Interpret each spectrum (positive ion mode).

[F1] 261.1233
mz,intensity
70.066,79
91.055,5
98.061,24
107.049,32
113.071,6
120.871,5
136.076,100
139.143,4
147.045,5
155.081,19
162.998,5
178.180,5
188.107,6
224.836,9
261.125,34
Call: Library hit: cyclo(tyrosyl-prolyl); C14H16N2O3; [M+H]+; O=C1C(Cc2ccc(O)cc2)N=C(O)C2CCCN12. Retention 3.1 min.
Annotated peaks: 261.125 precursor; 188.107 C12H14NO+ (C2H3NO2 lost); 155.081 C7H11N2O2+ from *C1N=C(O)C2CCCN2C1=O; 147.045 C9H7O2+; 136.076 C8H10NO+ tyrosine immonium; 113.071 C5H9N2O+; 107.049 C7H7O+ hydroxybenzyl; 98.061 C5H8NO+; 70.066 C4H8N+ pyrrolinium (proline/pyrrolidine immonium)

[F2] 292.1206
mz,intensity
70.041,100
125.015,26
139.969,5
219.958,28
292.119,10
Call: Best structure, with high confidence: Uniconazole, CC(C)(C)C(O)C(=Cc1ccc(Cl)cc1)n1cncn1 (C15H18ClN3O, [M+H]+). (p = 0.90). Retention 3.1 min.
Candidates for C15H18ClN3O [M+H]+, with the chance of each: Uniconazole, CC(C)(C)C(O)C(=Cc1ccc(Cl)cc1)n1cncn1 0.90; not listed 0.10
Annotated peaks: 292.119 precursor; 125.015 C7H6Cl+ chlorobenzyl

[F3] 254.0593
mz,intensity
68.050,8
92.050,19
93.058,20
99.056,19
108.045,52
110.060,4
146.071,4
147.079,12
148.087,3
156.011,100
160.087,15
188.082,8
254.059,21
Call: Likely formula C10H11N3O3S ([M+H]+, ion C10H12N3O3S+). (p = 1.00). Retention 3.1 min.
Annotated peaks: 254.059 precursor; 188.082 C10H10N3O+ (H2O2S lost); 160.087 C9H10N3+ (CH2O3S lost); 156.011 C6H6NO2S+ (C4H6N2O lost); 147.079 C8H9N3+•; 146.071 C8H8N3+; 108.045 C6H6NO+; 99.056 C4H7N2O+; 93.058 C6H7N+•; 92.050 C6H6N+; 68.050 C4H6N+

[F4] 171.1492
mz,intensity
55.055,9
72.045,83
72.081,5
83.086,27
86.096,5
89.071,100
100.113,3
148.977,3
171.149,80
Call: Likely formula C9H18N2O ([M+H]+, ion C9H19N2O+). (p = 0.94). Retention 3.1 min.
Candidates for C9H18N2O [M+H]+, with the chance of each: 3-Cyclohexyl-1,1-dimethylurea, CN(C)C(=O)NC1CCCCC1 0.38; not listed 0.62
Annotated peaks: 171.149 precursor; 89.071 C3H9N2O+ (C6H10 lost); 86.096 C5H12N+ (C4H7NO lost); 83.086 C6H11+ (C3H8N2O lost); 72.081 C4H10N+ (C5H9NO lost); 72.045 C3H6NO+ (C6H13N lost); 55.055 C4H7+

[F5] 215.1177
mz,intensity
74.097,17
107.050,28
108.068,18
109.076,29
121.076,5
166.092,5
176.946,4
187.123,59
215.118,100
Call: Likely formula C13H14N2O ([M+H]+, ion C13H15N2O+). (p = 0.93). Retention 3.2 min.
Candidates for C13H14N2O [M+H]+, with the chance of each: 2-[(4-aminoanilino)methyl]phenol, Nc1ccc(NCc2ccccc2O)cc1 0.21; 4-[(4-aminoanilino)methyl]phenol, Nc1ccc(NCc2ccc(O)cc2)cc1 0.04; not listed 0.75
Annotated peaks: 215.118 precursor; 187.123 C12H15N2+ (CO lost); 121.076 C7H9N2+ (C6H6O lost); 109.076 C6H9N2+; 108.068 C6H8N2+•; 107.050 C7H7O+

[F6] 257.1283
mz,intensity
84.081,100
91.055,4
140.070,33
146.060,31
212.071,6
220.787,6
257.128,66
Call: Composition C15H17N2O2+; not identified further. (p = 1.00). Retention 3.2 min.
Annotated peaks: 257.128 precursor; 212.071 C13H10NO2+ (C2H7N lost); 146.060 C9H8NO+; 140.070 C7H10NO2+; 91.055 C7H7+; 84.081 C5H10N+

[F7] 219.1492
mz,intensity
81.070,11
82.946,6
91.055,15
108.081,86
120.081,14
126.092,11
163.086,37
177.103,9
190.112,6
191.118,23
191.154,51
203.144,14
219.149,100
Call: Composition C13H19N2O+; not identified further. (p = 0.99). Retention 3.2 min.
Annotated peaks: 219.149 precursor; 191.154 C12H19N2+ (CO lost); 191.118 C11H15N2O+ (C2H4 lost); 177.103 C10H13N2O+ (C3H6 lost); 163.086 C9H11N2O+ (C4H8 lost); 126.092 C7H12NO+ (C6H7N lost); 120.081 C8H10N+ (C5H9NO lost); 108.081 C7H10N+; 91.055 C7H7+; 81.070 C6H9+

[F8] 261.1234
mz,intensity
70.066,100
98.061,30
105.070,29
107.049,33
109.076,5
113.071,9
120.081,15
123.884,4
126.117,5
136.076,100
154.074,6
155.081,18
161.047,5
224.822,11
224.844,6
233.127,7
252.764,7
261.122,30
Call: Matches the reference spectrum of cyclo(tyrosyl-prolyl). Formula C14H16N2O3, ion [M+H]+, structure Oc1ccc(CC2N=C(O)C3CCCN3C2=O)cc1. No standard was run, so an isomer is possible. Retention 3.2 min.
Annotated peaks: 261.122 precursor; 155.081 C7H11N2O2+ from *C1N=C(O)C2CCCN2C1=O; 136.076 C8H10NO+ tyrosine immonium; 113.071 C5H9N2O+; 107.049 C7H7O+ hydroxybenzyl; 98.061 C5H8NO+; 70.066 C4H8N+ pyrrolinium (proline/pyrrolidine immonium)

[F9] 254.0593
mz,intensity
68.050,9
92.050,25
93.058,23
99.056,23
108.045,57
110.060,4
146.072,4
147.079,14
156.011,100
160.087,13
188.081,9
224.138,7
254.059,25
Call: Likely formula C10H11N3O3S ([M+H]+, ion C10H12N3O3S+). Class: Benzene and substituted derivatives. (p = 1.00). Retention 3.2 min.
Annotated peaks: 254.059 precursor; 188.081 C10H10N3O+ (H2O2S lost); 160.087 C9H10N3+ (CH2O3S lost); 156.011 C6H6NO2S+ (C4H6N2O lost); 147.079 C8H9N3+•; 146.072 C8H8N3+; 110.060 C6H8NO+; 108.045 C6H6NO+; 99.056 C4H7N2O+; 93.058 C6H7N+•; 92.050 C6H6N+; 68.050 C4H6N+

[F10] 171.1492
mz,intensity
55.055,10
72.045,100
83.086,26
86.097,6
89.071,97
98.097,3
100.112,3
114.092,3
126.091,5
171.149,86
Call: Likely formula C9H18N2O ([M+H]+, ion C9H19N2O+). (p = 0.94). Retention 3.2 min.
Candidates for C9H18N2O [M+H]+, with the chance of each: 3-Cyclohexyl-1,1-dimethylurea, CN(C)C(=O)NC1CCCCC1 0.38; not listed 0.62
Annotated peaks: 171.149 precursor; 126.091 C7H12NO+ (C2H7N lost); 89.071 C3H9N2O+ (C6H10 lost); 86.097 C5H12N+ (C4H7NO lost); 83.086 C6H11+ (C3H8N2O lost); 72.045 C3H6NO+ (C6H13N lost); 55.055 C4H7+

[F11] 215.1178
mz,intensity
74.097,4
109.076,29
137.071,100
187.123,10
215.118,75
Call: Likely formula C13H14N2O ([M+H]+, ion C13H15N2O+). (p = 0.94). Retention 3.2 min.
Candidates for C13H14N2O [M+H]+, with the chance of each: Butrepyrazinone, Cc1nc(Cc2ccccc2)c(=O)[nH]c1C 0.36; 6-benzyl-3,5-dimethyl-1H-pyrazin-2-one, Cc1nc(C)c(=O)[nH]c1Cc1ccccc1 0.04; not listed 0.60
Annotated peaks: 215.118 precursor; 187.123 C12H15N2+ (CO lost); 137.071 C7H9N2O+ (C6H6 lost); 109.076 C6H9N2+

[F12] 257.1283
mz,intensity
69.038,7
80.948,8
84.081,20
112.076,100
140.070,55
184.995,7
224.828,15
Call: Composition C15H17N2O2+; not identified further. (p = 1.00). Retention 3.3 min.
Annotated peaks: 140.070 C7H10NO2+; 112.076 C6H10NO+; 84.081 C5H10N+

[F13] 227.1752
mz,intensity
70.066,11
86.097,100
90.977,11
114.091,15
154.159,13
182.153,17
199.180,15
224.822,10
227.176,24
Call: Likely formula C12H22N2O2 ([M+H]+, ion C12H23N2O2+). (p = 0.96). Retention 3.3 min.
Candidates for C12H22N2O2 [M+H]+, with the chance of each: Cyclo(L-leucyl-leucyl), CC(C)CC1NC(=O)C(CC(C)C)NC1=O 0.51; Cyclo-(Leu-Ile), CCC(C)C1N=C(O)C(CC(C)C)N=C1O 0.04; not listed 0.45
Annotated peaks: 227.176 precursor; 199.180 C11H23N2O+ (CO lost); 182.153 C11H20NO+ (CH3NO lost); 154.159 C10H20N+ (C2H3NO2 lost); 114.091 C6H12NO+; 86.097 C5H12N+; 70.066 C4H8N+

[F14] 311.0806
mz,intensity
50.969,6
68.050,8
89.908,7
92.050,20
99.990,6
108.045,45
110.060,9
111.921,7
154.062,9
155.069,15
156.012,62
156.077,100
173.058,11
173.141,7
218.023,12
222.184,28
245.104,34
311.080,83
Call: C12H14N4O4S, seen as [M+H]+. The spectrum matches Sulfadimethoxine, COc1cc(NS(=O)(=O)c2ccc(N)cc2)nc(OC)n1 (MSI level 2). Alternative with the same formula: Sulfadoxine (COc1ncnc(NS(=O)(=O)c2ccc(N)cc2)c1OC). Retention 3.3 min.
Annotated peaks: 311.080 precursor; 245.104 C12H13N4O2+ (H2O2S lost); 218.023 C6H8N3O4S+ (C6H7N lost); 173.058 C9H7N3O+•; 156.077 C6H10N3O2+; 156.012 C6H6NO2S+; 155.069 C6H9N3O2+•; 154.062 C6H8N3O2+; 110.060 C6H8NO+; 108.045 C6H6NO+; 92.050 C6H6N+; 68.050 C4H6N+

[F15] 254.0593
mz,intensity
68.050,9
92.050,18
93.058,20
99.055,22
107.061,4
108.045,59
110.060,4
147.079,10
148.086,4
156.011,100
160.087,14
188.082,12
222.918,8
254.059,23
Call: Likely formula C10H11N3O3S ([M+H]+, ion C10H12N3O3S+). Class: Benzene and substituted derivatives. (p = 1.00). Retention 3.3 min.
Annotated peaks: 254.059 precursor; 188.082 C10H10N3O+ (H2O2S lost); 160.087 C9H10N3+ (CH2O3S lost); 156.011 C6H6NO2S+ (C4H6N2O lost); 147.079 C8H9N3+•; 110.060 C6H8NO+; 108.045 C6H6NO+; 99.055 C4H7N2O+; 93.058 C6H7N+•; 92.050 C6H6N+; 68.050 C4H6N+

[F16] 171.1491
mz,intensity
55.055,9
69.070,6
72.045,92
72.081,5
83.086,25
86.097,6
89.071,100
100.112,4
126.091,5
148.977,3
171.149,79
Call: Likely formula C9H18N2O ([M+H]+, ion C9H19N2O+). (p = 0.94). Retention 3.4 min.
Candidates for C9H18N2O [M+H]+, with the chance of each: 3-Cyclohexyl-1,1-dimethylurea, CN(C)C(=O)NC1CCCCC1 0.38; not listed 0.62
Annotated peaks: 171.149 precursor; 126.091 C7H12NO+ (C2H7N lost); 100.112 C6H14N+ (C3H5NO lost); 89.071 C3H9N2O+ (C6H10 lost); 86.097 C5H12N+ (C4H7NO lost); 83.086 C6H11+ (C3H8N2O lost); 72.081 C4H10N+ (C5H9NO lost); 72.045 C3H6NO+ (C6H13N lost); 69.070 C5H9+; 55.055 C4H7+

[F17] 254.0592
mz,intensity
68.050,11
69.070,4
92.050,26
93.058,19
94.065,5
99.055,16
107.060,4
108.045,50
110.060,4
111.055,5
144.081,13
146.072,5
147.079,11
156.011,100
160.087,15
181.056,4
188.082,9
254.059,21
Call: Likely formula C10H11N3O3S ([M+H]+, ion C10H12N3O3S+). (p = 1.00). Retention 3.4 min.
Annotated peaks: 254.059 precursor; 188.082 C10H10N3O+ (H2O2S lost); 160.087 C9H10N3+ (CH2O3S lost); 156.011 C6H6NO2S+ (C4H6N2O lost); 147.079 C8H9N3+•; 146.072 C8H8N3+; 111.055 C5H7N2O+; 108.045 C6H6NO+; 107.060 C6H7N2+; 99.055 C4H7N2O+; 94.065 C6H8N+; 93.058 C6H7N+•; 92.050 C6H6N+; 68.050 C4H6N+

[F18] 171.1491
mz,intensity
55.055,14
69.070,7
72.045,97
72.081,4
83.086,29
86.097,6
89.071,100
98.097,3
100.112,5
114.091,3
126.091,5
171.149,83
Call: Likely formula C9H18N2O ([M+H]+, ion C9H19N2O+). (p = 0.94). Retention 3.5 min.
Candidates for C9H18N2O [M+H]+, with the chance of each: 3-Cyclohexyl-1,1-dimethylurea, CN(C)C(=O)NC1CCCCC1 0.38; not listed 0.62
Annotated peaks: 171.149 precursor; 126.091 C7H12NO+ (C2H7N lost); 100.112 C6H14N+ (C3H5NO lost); 89.071 C3H9N2O+ (C6H10 lost); 86.097 C5H12N+ (C4H7NO lost); 83.086 C6H11+ (C3H8N2O lost); 72.081 C4H10N+ (C5H9NO lost); 72.045 C3H6NO+ (C6H13N lost); 69.070 C5H9+; 55.055 C4H7+

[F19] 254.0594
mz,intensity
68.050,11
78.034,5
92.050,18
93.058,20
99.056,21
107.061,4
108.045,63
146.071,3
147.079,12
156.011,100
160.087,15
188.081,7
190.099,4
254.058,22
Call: Likely formula C10H11N3O3S ([M+H]+, ion C10H12N3O3S+). Class: Benzene and substituted derivatives. (p = 1.00). Retention 3.5 min.
Annotated peaks: 254.058 precursor; 188.081 C10H10N3O+ (H2O2S lost); 160.087 C9H10N3+ (CH2O3S lost); 156.011 C6H6NO2S+ (C4H6N2O lost); 147.079 C8H9N3+•; 108.045 C6H6NO+; 99.056 C4H7N2O+; 93.058 C6H7N+•; 92.050 C6H6N+; 78.034 C5H4N+; 68.050 C4H6N+

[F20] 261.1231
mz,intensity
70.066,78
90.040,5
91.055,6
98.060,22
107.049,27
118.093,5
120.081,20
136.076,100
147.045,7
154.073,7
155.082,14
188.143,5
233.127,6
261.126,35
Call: Level 2: cyclo(tyrosyl-prolyl) | C14H16N2O3 | [M+H]+ | O=C1C(Cc2ccc(O)cc2)N=C(O)C2CCCN12 No standard was run, so an isomer is possible. Retention 3.5 min.
Annotated peaks: 261.126 precursor; 155.082 C7H11N2O2+ from *C1N=C(O)C2CCCN2C1=O; 147.045 C9H7O2+; 136.076 C8H10NO+ tyrosine immonium; 107.049 C7H7O+ hydroxybenzyl; 98.060 C5H8NO+; 70.066 C4H8N+ pyrrolinium (proline/pyrrolidine immonium)

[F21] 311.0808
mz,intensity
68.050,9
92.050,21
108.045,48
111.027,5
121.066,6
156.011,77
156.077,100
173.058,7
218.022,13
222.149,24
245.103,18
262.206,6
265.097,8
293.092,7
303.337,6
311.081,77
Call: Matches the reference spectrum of Sulfadimethoxine. Formula C12H14N4O4S, ion [M+H]+, structure COc1cc(NS(=O)(=O)c2ccc(N)cc2)nc(OC)n1. Ambiguous: Sulfadoxine (COc1ncnc(NS(=O)(=O)c2ccc(N)cc2)c1OC) fits too. Retention 3.6 min.
Annotated peaks: 311.081 precursor; 245.103 C12H13N4O2+ (H2O2S lost); 156.077 C6H10N3O2+; 156.011 C6H6NO2S+; 108.045 C6H6NO+; 92.050 C6H6N+

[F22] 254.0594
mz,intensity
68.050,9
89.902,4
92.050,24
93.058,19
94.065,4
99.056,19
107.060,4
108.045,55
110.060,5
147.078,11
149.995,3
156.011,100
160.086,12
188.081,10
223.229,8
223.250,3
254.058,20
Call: Likely formula C10H11N3O3S ([M+H]+, ion C10H12N3O3S+). (p = 1.00). Retention 3.6 min.
Annotated peaks: 254.058 precursor; 188.081 C10H10N3O+ (H2O2S lost); 160.086 C9H10N3+ (CH2O3S lost); 156.011 C6H6NO2S+ (C4H6N2O lost); 147.078 C8H9N3+•; 110.060 C6H8NO+; 108.045 C6H6NO+; 99.056 C4H7N2O+; 93.058 C6H7N+•; 92.050 C6H6N+; 68.050 C4H6N+

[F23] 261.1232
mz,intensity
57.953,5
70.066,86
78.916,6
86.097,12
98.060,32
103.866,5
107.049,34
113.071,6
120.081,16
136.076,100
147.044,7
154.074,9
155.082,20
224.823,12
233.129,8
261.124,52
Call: Neutral formula C14H16N2O3 ([M+H]+); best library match cyclo(tyrosyl-prolyl), SMILES O=C1C(Cc2ccc(O)cc2)N=C(O)C2CCCN12. Retention 3.6 min.
Annotated peaks: 261.124 precursor; 233.129 C13H17N2O2+ (CO lost); 155.082 C7H11N2O2+ from *C1N=C(O)C2CCCN2C1=O; 147.044 C9H7O2+; 136.076 C8H10NO+ tyrosine immonium; 113.071 C5H9N2O+; 107.049 C7H7O+ hydroxybenzyl; 98.060 C5H8NO+; 70.066 C4H8N+ pyrrolinium (proline/pyrrolidine immonium)

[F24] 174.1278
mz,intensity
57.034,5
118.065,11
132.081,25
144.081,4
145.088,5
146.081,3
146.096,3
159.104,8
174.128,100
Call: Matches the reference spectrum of 2,2,4-Trimethyl-1,2-dihydroquinoline. Formula C12H15N, ion [M+H]+, structure CC1=CC(C)(C)Nc2ccccc21. Stereochemistry is not determined. Retention 3.7 min.
Annotated peaks: 174.128 precursor; 159.104 C11H13N+•; 145.088 C10H11N+•; 144.081 C10H10N+ (C2H6 lost); 132.081 C9H10N+ (C3H6 lost); 118.065 C8H8N+ (C4H8 lost)

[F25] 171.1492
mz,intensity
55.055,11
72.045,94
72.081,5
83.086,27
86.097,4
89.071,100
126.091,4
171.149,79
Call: Likely formula C9H18N2O ([M+H]+, ion C9H19N2O+). (p = 0.94). Retention 3.7 min.
Candidates for C9H18N2O [M+H]+, with the chance of each: 3-Cyclohexyl-1,1-dimethylurea, CN(C)C(=O)NC1CCCCC1 0.38; not listed 0.62
Annotated peaks: 171.149 precursor; 89.071 C3H9N2O+ (C6H10 lost); 83.086 C6H11+ (C3H8N2O lost); 72.081 C4H10N+ (C5H9NO lost); 72.045 C3H6NO+ (C6H13N lost); 55.055 C4H7+

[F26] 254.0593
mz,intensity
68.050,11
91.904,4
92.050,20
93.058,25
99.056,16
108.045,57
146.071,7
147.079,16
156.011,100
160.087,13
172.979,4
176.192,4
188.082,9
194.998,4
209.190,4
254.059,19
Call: Likely formula C10H11N3O3S ([M+H]+, ion C10H12N3O3S+). (p = 1.00). Retention 3.7 min.
Annotated peaks: 254.059 precursor; 188.082 C10H10N3O+ (H2O2S lost); 160.087 C9H10N3+ (CH2O3S lost); 156.011 C6H6NO2S+ (C4H6N2O lost); 147.079 C8H9N3+•; 146.071 C8H8N3+; 108.045 C6H6NO+; 99.056 C4H7N2O+; 93.058 C6H7N+•; 92.050 C6H6N+; 68.050 C4H6N+

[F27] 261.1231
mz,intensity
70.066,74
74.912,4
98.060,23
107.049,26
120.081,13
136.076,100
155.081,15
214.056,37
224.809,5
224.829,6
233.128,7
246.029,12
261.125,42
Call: cyclo(tyrosyl-prolyl), O=C1NC(Cc2ccc(O)cc2)C(=O)N2CCCC12 or a close isomer (C14H16N2O3, [M+H]+). (p = 1.00). Retention 3.7 min.
Candidates for C14H16N2O3 [M+H]+, with the chance of each: cyclo(tyrosyl-prolyl), O=C1NC(Cc2ccc(O)cc2)C(=O)N2CCCC12 1.00; not listed 0.00
Annotated peaks: 261.125 precursor; 233.128 C13H17N2O2+ (CO lost); 155.081 C7H11N2O2+; 136.076 C8H10NO+; 120.081 C8H10N+; 107.049 C7H7O+; 98.060 C5H8NO+; 70.066 C4H8N+

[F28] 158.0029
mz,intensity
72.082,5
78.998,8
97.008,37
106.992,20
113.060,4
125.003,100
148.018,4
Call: Unassigned. Retention 3.7 min.

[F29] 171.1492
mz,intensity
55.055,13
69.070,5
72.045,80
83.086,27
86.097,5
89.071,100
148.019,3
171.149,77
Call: Likely formula C9H18N2O ([M+H]+, ion C9H19N2O+). (p = 0.94). Retention 3.8 min.
Candidates for C9H18N2O [M+H]+, with the chance of each: 3-Cyclohexyl-1,1-dimethylurea, CN(C)C(=O)NC1CCCCC1 0.38; not listed 0.62
Annotated peaks: 171.149 precursor; 89.071 C3H9N2O+ (C6H10 lost); 86.097 C5H12N+ (C4H7NO lost); 83.086 C6H11+ (C3H8N2O lost); 72.045 C3H6NO+ (C6H13N lost); 69.070 C5H9+; 55.055 C4H7+

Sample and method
Species: Bacillus subtilis
MS platform: Q Exactive HF
Study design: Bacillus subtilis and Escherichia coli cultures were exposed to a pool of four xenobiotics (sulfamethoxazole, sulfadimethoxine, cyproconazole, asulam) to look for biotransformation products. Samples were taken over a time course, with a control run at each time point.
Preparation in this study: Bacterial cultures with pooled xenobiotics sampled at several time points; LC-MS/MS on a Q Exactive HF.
Sample: method: Q Exactive HF; time: time point 5
Data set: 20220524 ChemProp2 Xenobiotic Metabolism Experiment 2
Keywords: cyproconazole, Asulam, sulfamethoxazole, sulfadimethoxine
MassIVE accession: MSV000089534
